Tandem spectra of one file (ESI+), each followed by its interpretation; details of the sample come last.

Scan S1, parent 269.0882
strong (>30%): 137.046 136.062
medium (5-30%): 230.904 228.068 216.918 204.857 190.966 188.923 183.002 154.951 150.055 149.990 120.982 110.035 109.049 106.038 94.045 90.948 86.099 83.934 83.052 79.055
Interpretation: C10H13N4O5+; most likely C10H12N4O5 as [M+H]+. No structure assigned. Retention time: 1.2 min.
Possible structures for C10H12N4O5 [M+H]+ (probability): Allopurinol riboside, OCC1OC(n2ncc3c(O)ncnc32)C(O)C1O, p=0.28 | Inosine, O=c1nc[nH]c2c1ncn2C1OC(CO)C(O)C1O, p=0.09 | not listed, p=0.63
Peaks: 79.055 = C6H7+ (loss of C4H6N4O5) | 83.052 = C5H7O+ (loss of C5H6N4O4) | 110.035 = C4H4N3O+ (loss of C6H9NO4) | 136.062 = C4H10NO4+ (loss of C6H3N3O)

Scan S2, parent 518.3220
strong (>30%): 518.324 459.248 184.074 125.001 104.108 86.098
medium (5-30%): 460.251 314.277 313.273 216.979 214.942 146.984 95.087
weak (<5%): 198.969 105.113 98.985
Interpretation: [M+Na]+ of C24H50NO7P. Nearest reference: LPC 16:0; the fit is partial. Compound class: lysophosphatidylcholine. Retention time: 3.4 min.
Peaks: 86.098 = C5H12N+ | 95.087 = C7H11+ | 104.108 = C5H14NO+ | 313.273 = C19H37O3+ | 459.248 = C21H41NaO7P+ (loss of C3H9N) | 518.324 = C24H50NNaO7P+ precursor

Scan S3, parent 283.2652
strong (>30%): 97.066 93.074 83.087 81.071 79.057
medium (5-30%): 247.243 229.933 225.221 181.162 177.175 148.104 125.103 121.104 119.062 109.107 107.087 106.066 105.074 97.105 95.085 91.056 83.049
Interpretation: Ion formula C18H35O2+; adduct and structure open. Retention time: 4.3 min.
Possible structures for C18H34O2 [M+H]+ (probability): 5-tetradecyloxolan-2-one, CCCCCCCCCCCCCCC1CCC(=O)O1, p=0.07 | not listed, p=0.93
Peaks: 81.071 = C6H9+ | 83.049 = C5H7O+ | 83.087 = C6H11+ | 91.056 = C7H7+ (loss of C11H28O2) | 95.085 = C7H11+ (loss of C11H24O2) | 97.066 = C6H9O+ (loss of C12H26O) | 107.087 = C8H11+ (loss of C10H24O2) | 121.104 = C9H13+ (loss of C9H22O2) | 181.162 = C12H21O+ (loss of C6H14O) | 225.221 = C15H29O+ (loss of C3H6O) | 247.243 = C18H31+ (loss of 2 H2O)

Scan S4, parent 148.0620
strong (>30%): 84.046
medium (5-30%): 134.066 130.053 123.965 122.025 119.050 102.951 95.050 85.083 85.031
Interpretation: C5H10NO4+; most likely C5H9NO4 as [M+H]+. No structure assigned. Retention time: 0.8 min.
Possible structures for C5H9NO4 [M+H]+ (probability): glutamic acid, NC(CCC(=O)O)C(=O)O, p=0.46 | 4-Hydroxyglutamate semialdehyde, NC(CC(O)C=O)C(=O)O, p=0.04 | not listed, p=0.50
Peaks: 84.046 = C4H6NO+ (loss of CH2O2 + H2O) | 130.053 = C5H8NO3+ (loss of H2O)

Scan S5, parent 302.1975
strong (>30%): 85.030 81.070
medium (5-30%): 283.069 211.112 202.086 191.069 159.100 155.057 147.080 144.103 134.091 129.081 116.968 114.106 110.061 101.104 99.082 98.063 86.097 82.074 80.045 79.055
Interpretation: Lipid: CAR 8:1;O (C15H27NO5, [M+H]+). The places of the oxygens and of any double bond are not determined. Retention time: 2.3 min.
Peaks: 79.055 = C6H7+ | 81.070 = C6H9+ | 85.030 = C4H5O2+ | 86.097 = C5H12N+ | 98.063 = C5H8NO+ | 99.082 = C6H11O+ | 110.061 = C6H8NO+ (loss of C9H20O4) | 144.103 = C7H14NO2+ (loss of C8H14O3)

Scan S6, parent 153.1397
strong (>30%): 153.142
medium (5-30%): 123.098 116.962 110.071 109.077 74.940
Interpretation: Unassigned. Retention time: 4.6 min.

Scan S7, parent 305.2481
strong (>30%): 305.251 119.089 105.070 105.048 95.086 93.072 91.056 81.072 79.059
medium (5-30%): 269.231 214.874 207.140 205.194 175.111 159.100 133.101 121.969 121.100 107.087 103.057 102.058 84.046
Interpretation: Ion formula C20H33O2+; adduct and structure open. Retention time: 4.1 min.
Peaks: 81.072 = C6H9+ | 91.056 = C7H7+ | 93.072 = C7H9+ | 95.086 = C7H11+ | 105.070 = C8H9+ | 107.087 = C8H11+ (loss of C12H22O2) | 133.101 = C10H13+ (loss of C10H20O2) | 207.140 = C13H19O2+ (loss of C7H14) | 269.231 = C20H29+ (loss of 2 H2O) | 305.251 = C20H33O2+ precursor

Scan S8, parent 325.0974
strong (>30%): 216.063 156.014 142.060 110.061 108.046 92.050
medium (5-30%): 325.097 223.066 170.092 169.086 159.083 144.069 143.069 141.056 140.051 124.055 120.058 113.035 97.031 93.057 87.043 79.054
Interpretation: C13H17N4O4S+; most likely C13H16N4O4S as [M+H]+. No structure assigned. Class: Benzene and substituted derivatives. Retention time: 2.7 min.
Possible structures for C13H16N4O4S [M+H]+ (probability): CCOc1ncnc(NS(=O)(=O)c2ccc(N)cc2)c1OC, p=0.21 | CCOc1cnc(NS(=O)(=O)c2ccc(N)cc2)nc1OC, p=0.05 | CCOCn1ccc(NS(=O)(=O)c2ccc(N)cc2)nc1=O, p=0.03 | not listed, p=0.71
Peaks: 79.054 = C6H7+ | 92.050 = C6H6N+ | 93.057 = C3H9O3+ | 97.031 = C5H5O2+ | 108.046 = C6H6NO+ | 110.061 = C6H8NO+ | 113.035 = C4H5N2O2+ | 141.056 = C7H9O3+ (loss of C6H8N4OS) | 156.014 = C6H6NO2S+ (loss of C7H11N3O2) | 159.083 = C11H11O+ (loss of C2H6N4O3S) | 216.063 = C11H10N3S+ (loss of C2H7NO4) | 325.097 = C13H17N4O4S+ precursor

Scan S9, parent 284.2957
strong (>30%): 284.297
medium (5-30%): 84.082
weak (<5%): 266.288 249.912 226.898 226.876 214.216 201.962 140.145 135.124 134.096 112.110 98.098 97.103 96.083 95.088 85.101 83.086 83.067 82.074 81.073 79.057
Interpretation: C18H38NO+; most likely C18H37NO as [M+H]+. No structure assigned. Retention time: 4.6 min.
Peaks: 79.057 = C6H7+ | 83.086 = C6H11+ | 84.082 = C5H10N+ | 85.101 = C6H13+ (loss of C12H25NO) | 95.088 = C7H11+ (loss of C11H27NO) | 96.083 = C6H10N+ (loss of C12H28O) | 97.103 = C7H13+ (loss of C11H25NO) | 98.098 = C6H12N+ (loss of C12H26O) | 140.145 = C9H18N+ (loss of C9H20O) | 214.216 = C13H28NO+ (loss of C5H10) | 266.288 = C18H36N+ (loss of H2O) | 284.297 = C18H38NO+ precursor

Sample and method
Organism or sample type: Mus musculus
MS platform: maXis
Study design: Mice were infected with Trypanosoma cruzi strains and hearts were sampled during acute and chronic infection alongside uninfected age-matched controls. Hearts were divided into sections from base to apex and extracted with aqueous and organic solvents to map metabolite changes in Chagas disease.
Material: heart tissue
Health: uninfected control
Project: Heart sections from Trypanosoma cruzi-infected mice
